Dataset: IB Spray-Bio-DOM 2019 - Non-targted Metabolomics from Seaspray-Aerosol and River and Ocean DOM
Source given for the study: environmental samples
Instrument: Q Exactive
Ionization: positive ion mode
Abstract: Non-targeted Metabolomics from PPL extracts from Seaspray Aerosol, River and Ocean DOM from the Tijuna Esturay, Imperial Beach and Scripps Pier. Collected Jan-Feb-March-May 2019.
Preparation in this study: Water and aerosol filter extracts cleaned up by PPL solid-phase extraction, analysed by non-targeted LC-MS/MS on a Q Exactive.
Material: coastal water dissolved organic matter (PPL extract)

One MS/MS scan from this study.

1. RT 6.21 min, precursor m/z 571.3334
83.0858; 9 (C6H11+)
87.0442; 2
89.0599; 18 (C4H9O2+)
93.0700; 1
95.0857; 2
99.0442; 4 (C5H7O2+)
111.0806; 5 (C7H11O+)
133.0861; 9
139.0755; 2
157.0863; 2
175.0967; 2
177.1124; 2
183.1019; 9 (C10H15O3+)
201.1124; 100 (C10H17O4+)
227.1281; 2
245.1388; 19 (C12H21O5+)
289.1650; 13 (C14H25O6+)
333.1913; 4
377.2175; 1

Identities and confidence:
1 (571.3334): Likely formula C26H50O13 ([M+H]+, ion C26H51O13+). Class: Organooxygen compounds.
